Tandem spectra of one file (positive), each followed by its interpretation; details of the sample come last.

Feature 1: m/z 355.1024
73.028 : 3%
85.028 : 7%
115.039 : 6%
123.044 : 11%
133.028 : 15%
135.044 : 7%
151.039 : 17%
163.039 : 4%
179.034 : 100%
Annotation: Ion formula C16H19O9+; adduct and structure open. Class: Coumarins and derivatives. Confidence 0.99. It comes off at 3.3 min.
Annotated peaks: 85.028: C4H5O2+; 115.039: C5H7O3+; 123.044: C7H7O2+; 133.028: C8H5O2+; 135.044: C8H7O2+; 151.039: C8H7O3+; 179.034: C9H7O4+

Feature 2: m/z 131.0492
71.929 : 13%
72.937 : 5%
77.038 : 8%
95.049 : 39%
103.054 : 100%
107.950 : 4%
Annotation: Ion formula C9H7O+; adduct and structure open. Confidence 1.00. It comes off at 3.3 min.
Annotated peaks: 77.038: C6H5+ loss of C3H2O; 103.054: C8H7+ loss of CO

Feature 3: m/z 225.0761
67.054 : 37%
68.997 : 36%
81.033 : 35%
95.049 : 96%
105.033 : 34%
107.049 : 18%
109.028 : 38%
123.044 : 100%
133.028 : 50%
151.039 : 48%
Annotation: Ion formula C11H13O5+; adduct and structure open. Confidence 0.91. It comes off at 3.3 min.
Annotated peaks: 67.054: C5H7+; 68.997: C3HO2+; 81.033: C5H5O+; 95.049: C6H7O+; 105.033: C7H5O+; 107.049: C7H7O+; 109.028: C6H5O2+; 123.044: C7H7O2+; 133.028: C8H5O2+ loss of C3H8O3; 151.039: C8H7O3+ loss of C3H6O2

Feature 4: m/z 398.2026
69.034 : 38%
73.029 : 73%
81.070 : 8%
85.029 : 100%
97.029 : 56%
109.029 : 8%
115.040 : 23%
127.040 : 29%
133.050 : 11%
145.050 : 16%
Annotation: C16H32NO10+; most likely C16H28O10 as [M+NH4]+. No structure assigned. Confidence 0.94. It comes off at 3.4 min.
Chance of each structure for C16H28O10 [M+NH4]+: 3-Methyl-3-butenyl apiosyl-(1->6)-glucoside, C=C(C)CCOC1OC(COC2OCC(O)(CO)C2O)C(O)C(O)C1O 0.10; not listed 0.90
Annotated peaks: 69.034: C4H5O+; 73.029: C3H5O2+; 81.070: C6H9+; 85.029: C4H5O2+; 97.029: C5H5O2+; 109.029: C6H5O2+; 115.040: C5H7O3+; 127.040: C6H7O3+; 145.050: C6H9O4+

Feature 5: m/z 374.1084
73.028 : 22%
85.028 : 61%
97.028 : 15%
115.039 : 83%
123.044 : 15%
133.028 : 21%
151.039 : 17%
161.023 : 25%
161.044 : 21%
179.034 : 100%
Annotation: Ion formula probably C15H20NO10+. Confidence 0.87. It comes off at 3.3 min.
Annotated peaks: 73.028: C3H5O2+; 85.028: C4H5O2+; 97.028: C5H5O2+; 115.039: C5H7O3+; 123.044: C7H7O2+; 133.028: C8H5O2+; 151.039: C8H7O3+; 161.023: C9H5O3+; 161.044: C6H9O5+; 179.034: C9H7O4+

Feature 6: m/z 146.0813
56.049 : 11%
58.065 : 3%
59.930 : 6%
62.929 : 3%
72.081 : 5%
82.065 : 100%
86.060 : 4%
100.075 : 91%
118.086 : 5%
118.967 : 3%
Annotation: C6H12NO3+; most likely C6H11NO3 as [M+H]+. No structure assigned. Class: Carboxylic acids and derivatives. Confidence 0.99. It comes off at 3.6 min.
Chance of each structure for C6H11NO3 [M+H]+: CN1CC(O)CC1C(=O)O 0.37; O=C(O)C1CCC(O)CN1 0.07; (4-hydroxy-1-methylpyrrolidin-2-yl) formate, CN1CC(O)CC1OC=O 0.04; not listed 0.52
Annotated peaks: 56.049: C3H6N+ loss of C3H6O3; 72.081: C4H10N+ loss of C2H2O3; 82.065: C5H8N+ loss of CH2O2 + H2O; 86.060: C4H8NO+ loss of C2H4O2; 100.075: C5H10NO+ loss of CH2O2; 118.086: C5H12NO2+ loss of CO

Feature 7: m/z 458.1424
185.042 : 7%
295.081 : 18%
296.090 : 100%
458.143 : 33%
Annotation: C21H25NNaO9+; most likely C21H25NO9 as [M+Na]+. No structure assigned. Class: Organooxygen compounds. Confidence 0.99. It comes off at 3.7 min.
Chance of each structure for C21H25NO9 [M+Na]+: O=C(NCCc1ccc(O)cc1)c1cc(O)ccc1OC1OC(CO)C(O)C(O)C1O (in silico) 0.15; not listed 0.85
Annotated peaks: 185.042: C6H10NaO5+; 295.081: C14H15O7+; 296.090: C15H15NNaO4+; 458.143: precursor

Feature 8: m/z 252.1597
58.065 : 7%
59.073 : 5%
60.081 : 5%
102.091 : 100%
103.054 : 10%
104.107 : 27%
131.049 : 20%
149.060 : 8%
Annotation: C14H22NO3+; most likely C14H22NO3 as [M]+. No structure assigned. Confidence 0.94. It comes off at 3.3 min.
Chance of each structure for C14H22NO3 [M]+: C[N+](C)(C)CCOCC=Cc1ccc(O)c(O)c1 (in silico) 0.11; not listed 0.89
Annotated peaks: 58.065: C3H8N+; 60.081: C3H10N+; 102.091: C5H12NO+; 103.054: C8H7+; 104.107: C5H14NO+; 131.049: C9H7O+; 149.060: C9H9O2+

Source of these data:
Organism or sample type: Piper
MS platform: Orbitrap ID-X
Preparation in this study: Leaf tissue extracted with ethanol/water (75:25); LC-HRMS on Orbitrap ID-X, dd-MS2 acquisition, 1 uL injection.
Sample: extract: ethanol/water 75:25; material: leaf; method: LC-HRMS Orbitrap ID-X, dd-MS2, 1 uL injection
Data set: Piper Plants LC-HRMS Screening
Tags: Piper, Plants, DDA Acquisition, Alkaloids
